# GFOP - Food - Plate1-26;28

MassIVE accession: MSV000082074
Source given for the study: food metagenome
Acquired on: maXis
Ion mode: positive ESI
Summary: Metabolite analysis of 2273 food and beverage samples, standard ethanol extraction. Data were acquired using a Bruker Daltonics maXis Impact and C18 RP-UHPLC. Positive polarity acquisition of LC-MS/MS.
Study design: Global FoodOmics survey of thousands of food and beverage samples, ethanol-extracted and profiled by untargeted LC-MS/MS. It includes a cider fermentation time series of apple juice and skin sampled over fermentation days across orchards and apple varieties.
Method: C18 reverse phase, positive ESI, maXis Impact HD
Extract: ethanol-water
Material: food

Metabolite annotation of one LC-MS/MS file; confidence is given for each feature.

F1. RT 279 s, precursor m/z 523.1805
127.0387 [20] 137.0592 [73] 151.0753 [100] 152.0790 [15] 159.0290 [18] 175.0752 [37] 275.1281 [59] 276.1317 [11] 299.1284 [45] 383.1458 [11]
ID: Likely formula C25H30O12 ([M+H]+, ion C25H31O12+).
Assigned peaks: 127.0387 C6H7O3+ | 137.0592 C8H9O2+ | 151.0753 C9H11O2+ | 159.0290 C6H7O5+ | 175.0752 C11H11O2+ | 275.1281 C16H19O4+ | 299.1284 C18H19O4+

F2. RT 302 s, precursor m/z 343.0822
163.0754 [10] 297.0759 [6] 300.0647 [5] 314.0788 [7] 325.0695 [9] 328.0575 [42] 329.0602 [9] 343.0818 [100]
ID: Likely formula C18H14O7 ([M+H]+, ion C18H15O7+).
Assigned peaks: 163.0754 C10H11O2+ | 297.0759 C17H13O5+ loss of CH2O2 | 314.0788 C17H14O6+• | 325.0695 C18H13O6+ loss of H2O | 328.0575 C17H12O7+• | 343.0818 C18H15O7+ precursor

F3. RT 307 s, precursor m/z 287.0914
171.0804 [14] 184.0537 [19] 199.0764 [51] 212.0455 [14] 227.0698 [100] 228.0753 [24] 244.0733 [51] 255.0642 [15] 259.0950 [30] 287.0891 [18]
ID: Ion formula C16H15O5+; adduct and structure open.
Assigned peaks: 171.0804 C12H11O+ | 227.0698 C14H11O3+ loss of C2H4O2 | 244.0733 C14H12O4+• | 255.0642 C15H11O4+ loss of CH4O | 287.0891 C16H15O5+ precursor

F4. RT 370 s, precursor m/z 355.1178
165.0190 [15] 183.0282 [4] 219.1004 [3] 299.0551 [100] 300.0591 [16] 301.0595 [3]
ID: Likely formula C20H18O6 ([M+H]+, ion C20H19O6+).
Ranked candidates for C20H18O6 [M+H]+: Luteone, CC(C)=CCc1c(O)cc2occ(-c3ccc(O)cc3O)c(=O)c2c1O: 0.16 | 2,3-Dehydrokievitone, CC(C)=CCc1c(O)cc(O)c2c(=O)c(-c3ccc(O)cc3O)coc12: 0.05 | not listed: 0.79
Assigned peaks: 165.0190 C8H5O4+ | 183.0282 C8H7O5+ | 299.0551 C16H11O6+ loss of C4H8

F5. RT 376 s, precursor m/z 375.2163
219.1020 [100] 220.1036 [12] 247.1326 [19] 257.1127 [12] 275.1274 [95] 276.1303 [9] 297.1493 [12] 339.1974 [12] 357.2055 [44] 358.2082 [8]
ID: Ion formula C22H31O5+; adduct and structure open.
Assigned peaks: 219.1020 C13H15O3+ | 247.1326 C15H19O3+ | 275.1274 C16H19O4+ | 297.1493 C19H21O3+ loss of C3H10O2 | 357.2055 C22H29O4+ loss of H2O

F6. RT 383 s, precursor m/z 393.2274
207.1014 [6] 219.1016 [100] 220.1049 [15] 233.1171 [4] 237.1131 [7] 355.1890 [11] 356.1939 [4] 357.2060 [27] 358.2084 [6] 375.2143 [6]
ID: Likely formula C22H32O6 ([M+H]+, ion C22H33O6+).
Assigned peaks: 207.1014 C12H15O3+ | 219.1016 C13H15O3+ | 233.1171 C14H17O3+ | 357.2060 C22H29O4+ loss of 2 H2O

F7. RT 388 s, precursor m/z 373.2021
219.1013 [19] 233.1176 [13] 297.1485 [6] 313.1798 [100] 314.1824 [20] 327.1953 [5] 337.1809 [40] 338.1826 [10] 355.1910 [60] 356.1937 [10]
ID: Ion formula C22H29O5+; adduct and structure open.
Assigned peaks: 219.1013 C13H15O3+ | 233.1176 C14H17O3+ | 297.1485 C19H21O3+ loss of C3H8O2 | 313.1798 C20H25O3+ loss of C2H4O2 | 327.1953 C21H27O3+ loss of CH2O2 | 337.1809 C22H25O3+ loss of 2 H2O | 355.1910 C22H27O4+ loss of H2O

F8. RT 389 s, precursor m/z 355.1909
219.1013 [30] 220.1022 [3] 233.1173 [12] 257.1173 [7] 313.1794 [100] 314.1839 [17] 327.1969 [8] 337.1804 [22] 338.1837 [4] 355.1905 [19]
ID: Ion formula C22H27O4+; adduct and structure open.
Assigned peaks: 219.1013 C13H15O3+ | 233.1173 C14H17O3+ | 257.1173 C16H17O3+ loss of C6H10O | 313.1794 C20H25O3+ loss of C2H2O | 337.1804 C22H25O3+ loss of H2O | 355.1905 C22H27O4+ precursor

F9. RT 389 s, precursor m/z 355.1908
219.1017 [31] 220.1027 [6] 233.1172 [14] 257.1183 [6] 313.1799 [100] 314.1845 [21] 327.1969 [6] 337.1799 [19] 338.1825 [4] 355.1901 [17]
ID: Ion formula C22H27O4+; adduct and structure open.
Assigned peaks: 219.1017 C13H15O3+ | 233.1172 C14H17O3+ | 313.1799 C20H25O3+ loss of C2H2O | 337.1799 C22H25O3+ loss of H2O | 355.1901 C22H27O4+ precursor

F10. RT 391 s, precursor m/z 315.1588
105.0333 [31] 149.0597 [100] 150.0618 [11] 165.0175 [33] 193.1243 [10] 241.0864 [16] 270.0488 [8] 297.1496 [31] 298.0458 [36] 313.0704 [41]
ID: Ion formula C19H23O4+; adduct and structure open.
Assigned peaks: 105.0333 C7H5O+ | 149.0597 C9H9O2+ | 165.0175 C8H5O4+ | 241.0864 C15H13O3+ loss of C4H10O | 297.1496 C19H21O3+ loss of H2O

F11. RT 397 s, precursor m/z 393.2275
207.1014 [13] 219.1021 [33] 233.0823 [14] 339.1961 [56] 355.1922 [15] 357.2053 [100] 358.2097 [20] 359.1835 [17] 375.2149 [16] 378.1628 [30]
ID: Likely formula C22H32O6 ([M+H]+, ion C22H33O6+).
Assigned peaks: 207.1014 C12H15O3+ | 219.1021 C13H15O3+ | 339.1961 C22H27O3+ loss of 3 H2O | 357.2053 C22H29O4+ loss of 2 H2O | 359.1835 C21H27O5+ loss of CH6O | 375.2149 C22H31O5+ loss of H2O

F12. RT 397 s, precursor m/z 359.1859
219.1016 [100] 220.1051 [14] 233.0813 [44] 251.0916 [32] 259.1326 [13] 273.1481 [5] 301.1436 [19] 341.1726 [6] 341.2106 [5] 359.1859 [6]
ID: Ion formula C21H27O5+; adduct and structure open.
Assigned peaks: 219.1016 C13H15O3+ | 233.0813 C13H13O4+ | 251.0916 C13H15O5+ | 259.1326 C16H19O3+ | 273.1481 C17H21O3+ loss of C4H6O2 | 301.1436 C18H21O4+ loss of C3H6O | 359.1859 C21H27O5+ precursor

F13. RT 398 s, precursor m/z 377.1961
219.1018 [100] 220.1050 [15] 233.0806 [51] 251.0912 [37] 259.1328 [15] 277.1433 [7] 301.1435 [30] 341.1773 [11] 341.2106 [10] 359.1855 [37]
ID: Likely formula C21H28O6 ([M+H]+, ion C21H29O6+). Likely class: Benzopyrans.
Assigned peaks: 219.1018 C13H15O3+ | 233.0806 C13H13O4+ | 251.0912 C13H15O5+ | 259.1328 C16H19O3+ | 277.1433 C16H21O4+ | 301.1435 C18H21O4+ loss of C3H8O2 | 359.1855 C21H27O5+ loss of H2O

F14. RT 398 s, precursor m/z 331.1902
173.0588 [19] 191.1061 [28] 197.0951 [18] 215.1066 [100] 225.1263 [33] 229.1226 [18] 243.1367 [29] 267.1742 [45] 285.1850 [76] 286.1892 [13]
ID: [M+H]+ of carnosol (C20H26O4); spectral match. CC(C)c1cc2c(c(O)c1O)C13CCCC(C)(C)C1CC2OC3=O.
Assigned peaks: 173.0588 C11H9O2+ | 191.1061 C12H15O2+ | 197.0951 C14H13O+ | 215.1066 C14H15O2+ | 225.1263 C16H17O+ | 229.1226 C15H17O2+ | 243.1367 C16H19O2+ loss of C4H8O2 | 267.1742 C19H23O+ loss of CH2O2 + H2O | 285.1850 C19H25O2+ loss of CH2O2

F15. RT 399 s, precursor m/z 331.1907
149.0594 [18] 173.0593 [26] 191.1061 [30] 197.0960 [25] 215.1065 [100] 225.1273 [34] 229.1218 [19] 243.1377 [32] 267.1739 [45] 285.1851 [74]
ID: Neutral formula C20H26O4 ([M+H]+); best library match carnosol, SMILES c12c(cc(C(C)C)c(O)c1O)C1CC3C(C)(C)CCCC23C(=O)O1. A positional isomer or stereoisomer could give the same spectrum.
Assigned peaks: 149.0594 C9H9O2+ | 173.0593 C11H9O2+ | 191.1061 C12H15O2+ | 197.0960 C14H13O+ | 215.1065 C14H15O2+ | 225.1273 C16H17O+ | 229.1218 C15H17O2+ | 243.1377 C16H19O2+ loss of C4H8O2 | 267.1739 C19H23O+ loss of CH2O2 + H2O | 285.1851 C19H25O2+ loss of CH2O2

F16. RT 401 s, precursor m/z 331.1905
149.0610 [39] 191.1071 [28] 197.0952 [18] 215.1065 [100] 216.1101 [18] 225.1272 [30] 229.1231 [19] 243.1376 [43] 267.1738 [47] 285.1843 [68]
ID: Formula C20H26O4, ion [M+H]+. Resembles carnosol (CC(C)c1cc2c(c(O)c1O)C13CCCC(C)(C)C1CC2OC3=O) but not peak for peak; possibly an isomer.
Assigned peaks: 191.1071 C12H15O2+ | 197.0952 C14H13O+ | 215.1065 C14H15O2+ | 225.1272 C16H17O+ | 229.1231 C15H17O2+ | 243.1376 C16H19O2+ loss of C4H8O2 | 267.1738 C19H23O+ loss of CH2O2 + H2O | 285.1843 C19H25O2+ loss of CH2O2

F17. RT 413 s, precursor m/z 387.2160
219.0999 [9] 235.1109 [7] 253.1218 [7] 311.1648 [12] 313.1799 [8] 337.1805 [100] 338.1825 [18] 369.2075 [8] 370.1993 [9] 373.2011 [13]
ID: Ion formula C23H31O5+; adduct and structure open.
Ranked candidates for C23H30O5 [M+H]+: CCCCCc1cc2c(c(O)c1C(=O)OC)C1C=C(C)C(=O)CC1C(C)(C)O2 (in silico): 0.08 | C=C(C)C1CCC(C)=CC1C1=C(O)C(C(=O)OC)=C(CCCCC)C(=O)C1=O: 0.06 | not listed: 0.86
Assigned peaks: 253.1218 C17H17O2+ | 311.1648 C20H23O3+ loss of C3H8O2 | 313.1799 C20H25O3+ loss of C3H6O2 | 337.1805 C22H25O3+ loss of CH6O2 | 373.2011 C22H29O5+ loss of CH2

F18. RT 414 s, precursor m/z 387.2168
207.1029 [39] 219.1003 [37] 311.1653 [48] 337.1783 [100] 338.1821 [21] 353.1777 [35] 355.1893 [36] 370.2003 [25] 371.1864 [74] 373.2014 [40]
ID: Ion formula C23H31O5+; adduct and structure open.
Ranked candidates for C23H30O5 [M+H]+: CCCCCc1cc2c(c(O)c1C(=O)OC)C1C=C(C)C(=O)CC1C(C)(C)O2 (in silico): 0.08 | C=C(C)C1CCC(C)=CC1C1=C(O)C(C(=O)OC)=C(CCCCC)C(=O)C1=O: 0.06 | not listed: 0.86
Assigned peaks: 311.1653 C20H23O3+ loss of C3H8O2 | 337.1783 C22H25O3+ loss of CH6O2 | 355.1893 C22H27O4+ loss of CH4O | 371.1864 C22H27O5+ loss of CH4 | 373.2014 C22H29O5+ loss of CH2

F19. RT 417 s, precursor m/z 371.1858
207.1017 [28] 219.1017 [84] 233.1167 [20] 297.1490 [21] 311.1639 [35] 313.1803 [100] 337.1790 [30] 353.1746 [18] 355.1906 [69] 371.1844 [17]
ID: Ion formula C22H27O5+; adduct and structure open.
Assigned peaks: 207.1017 C12H15O3+ | 219.1017 C13H15O3+ | 233.1167 C14H17O3+ | 297.1490 C19H21O3+ loss of C3H6O2 | 311.1639 C20H23O3+ loss of C2H4O2 | 313.1803 C20H25O3+ loss of C2H2O2 | 353.1746 C22H25O4+ loss of H2O | 371.1844 C22H27O5+ precursor

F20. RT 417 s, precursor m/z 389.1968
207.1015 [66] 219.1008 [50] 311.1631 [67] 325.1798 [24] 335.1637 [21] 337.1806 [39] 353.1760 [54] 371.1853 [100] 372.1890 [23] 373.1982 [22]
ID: Ion formula C22H29O6+; adduct and structure open.
Assigned peaks: 207.1015 C12H15O3+ | 219.1008 C13H15O3+ | 311.1631 C20H23O3+ loss of C2H6O3 | 325.1798 C21H25O3+ loss of CH2O2 + H2O | 335.1637 C22H23O3+ loss of 3 H2O | 353.1760 C22H25O4+ loss of 2 H2O | 371.1853 C22H27O5+ loss of H2O

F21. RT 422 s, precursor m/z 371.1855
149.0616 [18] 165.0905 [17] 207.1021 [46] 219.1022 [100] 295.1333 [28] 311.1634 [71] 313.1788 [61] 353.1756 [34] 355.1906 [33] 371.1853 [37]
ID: Ion formula C22H27O5+; adduct and structure open.
Assigned peaks: 165.0905 C10H13O2+ | 207.1021 C12H15O3+ | 219.1022 C13H15O3+ | 295.1333 C19H19O3+ loss of C3H8O2 | 311.1634 C20H23O3+ loss of C2H4O2 | 313.1788 C20H25O3+ loss of C2H2O2 | 353.1756 C22H25O4+ loss of H2O | 371.1853 C22H27O5+ precursor

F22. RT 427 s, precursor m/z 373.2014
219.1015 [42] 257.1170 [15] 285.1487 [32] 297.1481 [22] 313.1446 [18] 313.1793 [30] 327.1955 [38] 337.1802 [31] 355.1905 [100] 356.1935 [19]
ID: Ion formula C22H29O5+; adduct and structure open.
Assigned peaks: 219.1015 C13H15O3+ | 257.1170 C16H17O3+ | 285.1487 C18H21O3+ loss of C4H8O2 | 297.1481 C19H21O3+ loss of C3H8O2 | 313.1793 C20H25O3+ loss of C2H4O2 | 327.1955 C21H27O3+ loss of CH2O2 | 337.1802 C22H25O3+ loss of 2 H2O | 355.1905 C22H27O4+ loss of H2O

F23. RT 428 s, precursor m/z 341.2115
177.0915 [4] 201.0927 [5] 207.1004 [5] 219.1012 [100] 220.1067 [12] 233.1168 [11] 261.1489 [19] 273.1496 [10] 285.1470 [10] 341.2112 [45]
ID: Ion formula C22H29O3+; adduct and structure open.
Assigned peaks: 219.1012 C13H15O3+ | 233.1168 C14H17O3+ | 261.1489 C16H21O3+ loss of C6H8 | 341.2112 C22H29O3+ precursor

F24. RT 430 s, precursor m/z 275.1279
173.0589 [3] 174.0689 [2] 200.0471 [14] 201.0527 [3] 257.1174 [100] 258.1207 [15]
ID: Likely formula C16H18O4 ([M+H]+, ion C16H19O4+).
Assigned peaks: 200.0471 C12H8O3+• | 257.1174 C16H17O3+ loss of H2O

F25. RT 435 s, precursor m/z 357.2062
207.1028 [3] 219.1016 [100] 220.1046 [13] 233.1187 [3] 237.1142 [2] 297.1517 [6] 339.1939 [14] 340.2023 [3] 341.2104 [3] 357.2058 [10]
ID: Ion formula C22H29O4+; adduct and structure open.
Assigned peaks: 219.1016 C13H15O3+ | 339.1939 C22H27O3+ loss of H2O | 357.2058 C22H29O4+ precursor

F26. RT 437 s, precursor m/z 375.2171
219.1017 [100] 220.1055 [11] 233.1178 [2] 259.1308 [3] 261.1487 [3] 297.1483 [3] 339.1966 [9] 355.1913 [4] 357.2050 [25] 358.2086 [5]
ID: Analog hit: Cannabigerolic acid | CCCCCc1cc(O)c(CC=C(C)CCC=C(C)C)c(O)c1C(=O)O | [M+H]+ | delta +13.9793 | +O -H2. 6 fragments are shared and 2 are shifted. That gives C22H30O5 ([M+H]+). Reads as CH2 oxidized to a carbonyl. Treat the relationship as a lead only.
Assigned peaks: 219.1017 C13H15O3+ | 233.1178 C14H17O3+ | 261.1487 C16H21O3+ | 357.2050 C22H29O4+ loss of H2O

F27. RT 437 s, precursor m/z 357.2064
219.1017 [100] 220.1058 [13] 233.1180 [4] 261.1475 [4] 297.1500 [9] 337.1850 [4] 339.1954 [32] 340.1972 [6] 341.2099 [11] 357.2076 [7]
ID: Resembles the [M+H]+ spectrum of Cannabigerolic acid (CCCCCc1cc(O)c(CC=C(C)CCC=C(C)C)c(O)c1C(=O)O, m/z 361.2373); the precursor differs by -H4. (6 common, 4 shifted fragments) Formula C22H28O4, [M+H]+. Suggests four fewer hydrogens (two more double bonds or rings). The scaffold is a hypothesis. Co-elutes with F26, which gives this ion as a fragment: possibly formed in the source.
Assigned peaks: 219.1017 C13H15O3+ | 233.1180 C14H17O3+ | 261.1475 C16H21O3+ loss of C6H8O | 339.1954 C22H27O3+ loss of H2O | 357.2076 C22H29O4+ precursor

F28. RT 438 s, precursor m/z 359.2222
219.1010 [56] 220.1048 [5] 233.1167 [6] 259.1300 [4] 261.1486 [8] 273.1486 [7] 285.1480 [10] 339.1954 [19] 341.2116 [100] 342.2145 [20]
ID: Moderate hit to Cannabidiolic acid, C=C(C)C1CCC(C)=CC1c1c(O)cc(CCCCC)c(C(=O)O)c1O; C22H30O4 as [M+H]+. The formula is firmer than the structure.
Assigned peaks: 219.1010 C13H15O3+ | 233.1167 C14H17O3+ | 261.1486 C16H21O3+ loss of C6H10O | 273.1486 C17H21O3+ loss of C5H10O | 285.1480 C18H21O3+ loss of C4H10O | 341.2116 C22H29O3+ loss of H2O

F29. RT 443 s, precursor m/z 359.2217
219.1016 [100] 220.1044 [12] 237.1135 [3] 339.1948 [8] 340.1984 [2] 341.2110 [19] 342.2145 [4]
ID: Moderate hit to Cannabidiolic acid, C=C(C)C1CCC(C)=CC1c1c(O)cc(CCCCC)c(C(=O)O)c1O; C22H30O4 as [M+H]+. The formula is firmer than the structure.
Assigned peaks: 219.1016 C13H15O3+ | 341.2110 C22H29O3+ loss of H2O

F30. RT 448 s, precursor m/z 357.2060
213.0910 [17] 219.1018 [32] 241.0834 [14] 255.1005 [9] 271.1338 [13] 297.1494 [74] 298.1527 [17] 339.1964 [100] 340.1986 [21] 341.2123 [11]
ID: Ion formula C22H29O4+; adduct and structure open.
Assigned peaks: 213.0910 C14H13O2+ | 219.1018 C13H15O3+ | 255.1005 C16H15O3+ | 271.1338 C17H19O3+ loss of C5H10O | 297.1494 C19H21O3+ loss of C3H8O | 339.1964 C22H27O3+ loss of H2O

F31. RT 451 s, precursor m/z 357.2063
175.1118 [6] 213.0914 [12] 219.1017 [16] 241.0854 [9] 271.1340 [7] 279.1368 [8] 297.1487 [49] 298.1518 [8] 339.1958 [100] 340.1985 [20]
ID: Ion formula C22H29O4+; adduct and structure open.
Assigned peaks: 175.1118 C12H15O+ | 213.0914 C14H13O2+ | 219.1017 C13H15O3+ | 241.0854 C15H13O3+ | 279.1368 C19H19O2+ loss of C3H10O2 | 297.1487 C19H21O3+ loss of C3H8O | 339.1958 C22H27O3+ loss of H2O

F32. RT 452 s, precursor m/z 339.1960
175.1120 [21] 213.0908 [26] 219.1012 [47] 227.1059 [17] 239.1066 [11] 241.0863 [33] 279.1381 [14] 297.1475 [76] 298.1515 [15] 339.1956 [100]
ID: Ion formula C22H27O3+; adduct and structure open.
Assigned peaks: 175.1120 C12H15O+ | 213.0908 C14H13O2+ | 219.1012 C13H15O3+ | 227.1059 C15H15O2+ | 239.1066 C16H15O2+ | 241.0863 C15H13O3+ loss of C7H14 | 279.1381 C19H19O2+ loss of C3H8O | 297.1475 C19H21O3+ loss of C3H6 | 339.1956 C22H27O3+ precursor

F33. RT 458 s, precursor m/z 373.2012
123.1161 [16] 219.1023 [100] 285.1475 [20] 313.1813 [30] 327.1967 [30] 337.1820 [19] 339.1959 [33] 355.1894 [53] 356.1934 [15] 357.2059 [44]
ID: Ion formula C22H29O5+; adduct and structure open.
Assigned peaks: 123.1161 C9H15+ | 219.1023 C13H15O3+ | 285.1475 C18H21O3+ loss of C4H8O2 | 355.1894 C22H27O4+ loss of H2O

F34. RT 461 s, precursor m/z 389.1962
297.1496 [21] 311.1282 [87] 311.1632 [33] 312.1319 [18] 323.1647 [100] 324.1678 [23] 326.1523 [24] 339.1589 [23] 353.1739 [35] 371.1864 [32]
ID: Ion formula C22H29O6+; adduct and structure open.
Assigned peaks: 297.1496 C19H21O3+ loss of C3H8O3 | 311.1282 C19H19O4+ loss of C3H10O2 | 311.1632 C20H23O3+ loss of C2H6O3 | 323.1647 C21H23O3+ loss of CH6O3 | 326.1523 C20H22O4+• | 339.1589 C21H23O4+ loss of CH6O2 | 353.1739 C22H25O4+ loss of 2 H2O | 371.1864 C22H27O5+ loss of H2O

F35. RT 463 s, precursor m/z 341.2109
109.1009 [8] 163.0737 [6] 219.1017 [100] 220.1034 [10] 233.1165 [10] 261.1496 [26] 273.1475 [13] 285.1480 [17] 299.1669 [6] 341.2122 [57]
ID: Ion formula C22H29O3+; adduct and structure open. This ion alone may not settle the call.
Assigned peaks: 109.1009 C8H13+ | 219.1017 C13H15O3+ | 233.1165 C14H17O3+ | 273.1475 C17H21O3+ loss of C5H8 | 285.1480 C18H21O3+ loss of C4H8 | 341.2122 C22H29O3+ precursor

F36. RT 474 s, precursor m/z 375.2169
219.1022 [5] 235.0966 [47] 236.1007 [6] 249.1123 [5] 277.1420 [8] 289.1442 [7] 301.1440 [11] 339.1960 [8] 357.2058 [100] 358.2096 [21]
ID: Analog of Cannabidiolic acid (C=C(C)C1CCC(C)=CC1c1c(O)cc(CCCCC)c(C(=O)O)c1O); mass difference +15.9949, +O. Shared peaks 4, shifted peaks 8. Likely C22H30O5, observed as [M+H]+. The link is tentative.
Assigned peaks: 219.1022 C13H15O3+ | 235.0966 C13H15O4+ | 249.1123 C14H17O4+ | 277.1420 C16H21O4+ loss of C6H10O | 289.1442 C17H21O4+ loss of C5H10O | 301.1440 C18H21O4+ loss of C4H10O | 357.2058 C22H29O4+ loss of H2O

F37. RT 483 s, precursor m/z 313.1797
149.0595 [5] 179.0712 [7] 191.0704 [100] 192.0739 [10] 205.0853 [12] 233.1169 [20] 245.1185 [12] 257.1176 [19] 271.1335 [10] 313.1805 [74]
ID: Ion formula C20H25O3+; adduct and structure open.
Ranked candidates: Cannabidivarinic acid, C=C(C)C1CCC(C)=CC1c1c(O)cc(CCC)c(C(=O)O)c1O as [M+H-H2O]+: 0.21 | C=C(C)C1CCC(C)=CC1c1c(O)cc(C=CC(C)=O)cc1O as [M+H]+: 0.19 | CCCc1cc2c(c(O)c1C(=O)O)C1C=C(C)CCC1C(C)(C)O2 as [M+H-H2O]+: 0.05 | not listed: 0.55
Assigned peaks: 149.0595 C9H9O2+ | 191.0704 C11H11O3+ | 205.0853 C12H13O3+ | 233.1169 C14H17O3+ loss of C6H8 | 257.1176 C16H17O3+ loss of C4H8 | 271.1335 C17H19O3+ loss of C3H6 | 313.1805 C20H25O3+ precursor

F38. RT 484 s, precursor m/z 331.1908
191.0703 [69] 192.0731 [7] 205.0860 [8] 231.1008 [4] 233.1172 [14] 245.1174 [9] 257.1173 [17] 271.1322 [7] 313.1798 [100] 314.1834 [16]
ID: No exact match. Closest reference: Cannabidiolic acid, C=C(C)C1CCC(C)=CC1c1c(O)cc(CCCCC)c(C(=O)O)c1O ([M+H]+ 359.2217), shifted by -28.0313 (-C2H4). (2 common, 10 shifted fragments) Likely C20H26O4, observed as [M+H]+. The scaffold is a hypothesis.
Assigned peaks: 191.0703 C11H11O3+ | 205.0860 C12H13O3+ | 233.1172 C14H17O3+ loss of C6H10O | 245.1174 C15H17O3+ loss of C5H10O | 257.1173 C16H17O3+ loss of C4H10O | 271.1322 C17H19O3+ loss of C3H8O | 313.1798 C20H25O3+ loss of H2O
